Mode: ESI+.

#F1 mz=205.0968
- s (30-100%): 146.0590 [C9H8NO+ (loss of C2H5NO)] 188.0703 [C11H10NO2+ (loss of NH3)]
- m (10-30%): 118.0637 143.0704 189.0716
- w (0-10%): 115.0537 [C9H7+ (loss of C2H6N2O2)] 130.0630 132.0796 [C9H10N+ (loss of C2H3NO2)] 144.0782 147.0633 159.0911 [C10H11N2+ (loss of CH2O2)] 160.0961 170.0563
What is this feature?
C11H12N2O2, seen as [M+H]+. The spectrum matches Tryptophan, c1ccc2[nH]cc(CC(N)C(=O)O)c2c1 (MSI level 2). Could also be O=C(O)CNCc1c[nH]c2ccccc12. Belongs to Indoles and derivatives. Observed at 49 s.

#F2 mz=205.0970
- s (30-100%): 188.0702 [C11H10NO2+ (loss of NH3)]
- m (10-30%): 146.0594 [C9H8NO+ (loss of C2H5NO)] 189.0732
- w (0-10%): 118.0643 [C8H8N+ (loss of C3H5NO2)] 132.0791 144.0808 [C10H10N+ (loss of CH3NO2)] 159.0914 [C10H11N2+ (loss of CH2O2)] 205.0977 [C11H13N2O2+ precursor]
Identity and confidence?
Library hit: Tryptophan; C11H12N2O2; [M+H]+; NC(Cc1c[nH]c2ccccc12)C(=O)O. Ambiguous: O=C(O)CNCc1c[nH]c2ccccc12 fits too. Class: Organoheterocyclic compounds / Indoles and derivatives. Observed at 50 s.

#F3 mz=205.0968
- s (30-100%): 188.0704 [C11H10NO2+ (loss of NH3)]
- m (10-30%): 146.0587 [C9H8NO+ (loss of C2H5NO)] 189.0733
- w (0-10%): 118.0638 [C8H8N+ (loss of C3H5NO2)] 144.0792 159.0906 [C10H11N2+ (loss of CH2O2)] 205.0968 [C11H13N2O2+ precursor]
Which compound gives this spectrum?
Putatively Tryptophan (C11H12N2O2, [M+H]+): NC(Cc1c[nH]c2ccccc12)C(=O)O Could also be O=C(O)CNCc1c[nH]c2ccccc12. (Indoles and derivatives). Observed at 51 s.

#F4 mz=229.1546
- s (30-100%): 116.0698 [C5H10NO2+] 229.1546 [C11H21N2O3+ precursor]
- m (10-30%): 86.0963 [C5H12N+]
- w (0-10%): 91.0562 115.0847 115.9643 117.0745 155.0585 165.0896 [C10H13O2+ (loss of CH8N2O)] 170.0756 173.1325 179.0224 183.0730 185.1670 188.0700 193.1221 202.1037 206.0871 211.1118 215.0573 216.0935 226.0769
Best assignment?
C11H21N2O3+; most likely C11H20N2O3 as [M+H]+. No structure assigned. Likely class: Carboxylic acids and derivatives. Observed at 75 s.
Candidates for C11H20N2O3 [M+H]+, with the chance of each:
- H-Ile-Pro-OH, CCC(C)C(N)C(=O)N1CCCC1C(=O)O (21%)
- Leucylproline, CC(C)CC(N)C(=O)N1CCCC1C(=O)O (3%)
- not listed (76%)

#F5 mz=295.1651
- s (30-100%): 136.0746 [C8H10NO+]
- m (10-30%): 137.0768 295.1665 [C15H23N2O4+ precursor]
- w (0-10%): 86.0949 91.0534 [C7H7+] 120.0783 132.1011 [C6H14NO2+] 166.0858 [C9H12NO2+] 249.1584 [C14H21N2O2+ (loss of CH2O2)]
Best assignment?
H-Tyr-Leu-OH, C15H22N2O4, [M+H]+, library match (level 2). SMILES CC(C)CC(NC(=O)C(N)Cc1ccc(O)cc1)C(=O)O Ambiguous: H-Tyr-Ile-OH (CCC(C)C(NC(=O)C(N)Cc1ccc(O)cc1)C(=O)O) fits too. (Organic acids and derivatives / Carboxylic acids and derivatives). Observed at 87 s.

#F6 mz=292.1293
- s (30-100%): 136.0749 [C8H10NO+] 146.0596 [C9H8NO+] 188.0691 [C11H10NO2+] 205.0964 [C11H13N2O2+ (loss of C3H5NO2)]
- m (10-30%): 86.0955 [C5H12N+] 91.0576 159.0912 [C10H11N2+] 160.0777 246.1269
- w (0-10%): 97.0220 110.0636 115.0493 [C4H7N2O2+] 119.0446 [C3H7N2O3+] 130.0521 131.0462 165.0744 166.0853 [C9H12NO2+] 229.1631 257.0821 261.1528 269.0620 281.9008
What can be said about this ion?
C14H18N3O4+; most likely C14H17N3O4 as [M+H]+. No structure assigned. Observed at 88 s.

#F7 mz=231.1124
- s (30-100%): 143.0718 [C10H9N+•] 158.0951 [C11H12N+ (loss of C2H3NO2)] 214.0854 [C13H12NO2+ (loss of NH3)] 231.1126 [C13H15N2O2+ precursor]
- m (10-30%): 130.0626 157.0867 159.1013 168.0808 [C12H10N+ (loss of CH5NO2)] 188.0703 [C11H10NO2+ (loss of C2H5N)]
- w (0-10%): 118.0670 144.0780 146.0568 154.0655 [C11H8N+ (loss of C2H7NO2)] 156.0791 196.0774 215.0905
What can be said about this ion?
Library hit: Tetrahydroharman-3-carboxylic acid; C13H14N2O2; [M+H]+; CC1NC(C(=O)O)Cc2c1[nH]c1ccccc21. Belongs to Alkaloids and derivatives / Harmala alkaloids. Observed at 111 s.

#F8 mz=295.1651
- s (30-100%): 136.0746 [C8H10NO+]
- m (10-30%): 91.0533 [C7H7+] 119.0481 [C8H7O+] 137.0769
- w (0-10%): 147.1162 [C11H15+]
Identity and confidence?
[M+H]+ of C15H22N2O4: H-Tyr-Leu-OH, CC(C)CC(NC(=O)C(N)Cc1ccc(O)cc1)C(=O)O, or an isomer much like it. Likely class: Carboxylic acids and derivatives. Observed at 117 s.
Candidates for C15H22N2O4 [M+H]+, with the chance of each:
- H-Tyr-Leu-OH, CC(C)CC(NC(=O)C(N)Cc1ccc(O)cc1)C(=O)O (39%)
- H-Tyr-Ile-OH, CCC(C)C(NC(=O)C(N)Cc1ccc(O)cc1)C(=O)O (9%)
- not listed (52%)

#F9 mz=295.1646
- s (30-100%): 136.0750 [C8H10NO+]
- m (10-30%): 91.0533 [C7H7+] 119.0493 [C8H7O+]
- w (0-10%): 137.0773 295.1651
Best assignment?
[M+H]+ of H-Tyr-Leu-OH (C15H22N2O4); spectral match. CC(C)CC(NC(=O)C(N)Cc1ccc(O)cc1)C(=O)O The isomer H-Tyr-Ile-OH (CCC(C)C(NC(=O)C(N)Cc1ccc(O)cc1)C(=O)O) fits about as well. (Carboxylic acids and derivatives). Observed at 120 s.

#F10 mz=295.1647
- s (30-100%): 136.0747 [C8H10NO+]
- m (10-30%): 137.0783 295.1617 [C15H23N2O4+ precursor]
- w (0-10%): 91.0520 119.0493 [C8H7O+]
Identity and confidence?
[M+H]+ of C15H22N2O4: H-Tyr-Leu-OH, CC(C)CC(NC(=O)C(N)Cc1ccc(O)cc1)C(=O)O, or an isomer much like it. Likely class: Carboxylic acids and derivatives. Observed at 123 s.
Candidates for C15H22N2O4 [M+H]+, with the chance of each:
- H-Tyr-Leu-OH, CC(C)CC(NC(=O)C(N)Cc1ccc(O)cc1)C(=O)O (39%)
- H-Tyr-Ile-OH, CCC(C)C(NC(=O)C(N)Cc1ccc(O)cc1)C(=O)O (9%)
- not listed (52%)

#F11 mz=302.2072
- s (30-100%): 157.1325 [C8H17N2O+] 185.1284 [C9H17N2O2+]
- m (10-30%): 86.0953 [C5H12N+] 272.1724 302.2036 [C14H28N3O4+ precursor]
- w (0-10%): 84.0766 116.0717 118.0854 [C5H12NO2+] 144.1021 [C7H14NO2+] 158.0855 158.1372 175.1163 199.1796 [C11H23N2O+] 231.1693 [C11H23N2O3+ (loss of C3H5NO)] 241.1506 257.1850 [C13H25N2O3+ (loss of CH3NO)] 258.1484 285.1136 285.1533 300.0889
Identity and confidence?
C14H28N3O4+; most likely C14H27N3O4 as [M+H]+. No structure assigned. Observed at 127 s.
Candidates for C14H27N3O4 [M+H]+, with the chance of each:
- Ala-Ile-Val, CCC(C)C(NC(=O)C(C)N)C(=O)NC(C(=O)O)C(C)C (7%)
- Ala-Leu-Val, CC(C)CC(NC(=O)C(C)N)C(=O)NC(C(=O)O)C(C)C (5%)
- not listed (88%)

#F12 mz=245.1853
- s (30-100%): 86.0962 [C5H12N+]
- m (10-30%): 87.0955 132.0972 245.1840 [C12H25N2O3+ precursor]
- w (0-10%): 80.0394 83.0712 112.1115 [C7H14N+] 121.0666 129.1016 [C6H13N2O+] 130.0794 141.1007 [C7H13N2O+] 143.0547 166.0865 178.1019 184.0688 204.0936 209.1149 210.1494 214.1294 214.1941 219.0950 239.0843
Which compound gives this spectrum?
C12H25N2O3+; most likely C12H24N2O3 as [M+H]+. No structure assigned. Likely class: Carboxylic acids and derivatives. Observed at 141 s.
Candidates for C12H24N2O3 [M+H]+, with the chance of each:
- Leucylleucine, CC(C)CC(N)C(=O)NC(CC(C)C)C(=O)O (14%)
- H-Leu-Ile-OH, CCC(C)C(NC(=O)C(N)CC(C)C)C(=O)O (7%)
- H-Ile-Leu-OH, CCC(C)C(N)C(=O)NC(CC(C)C)C(=O)O (3%)
- not listed (76%)

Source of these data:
Species: Homo sapiens
Instrument: maXis
Run details: method: reverse phase C18, ESI positive, maXis II; material: feces; extract: methanol-water (1:1); clinical group: healthy
Title: twin study
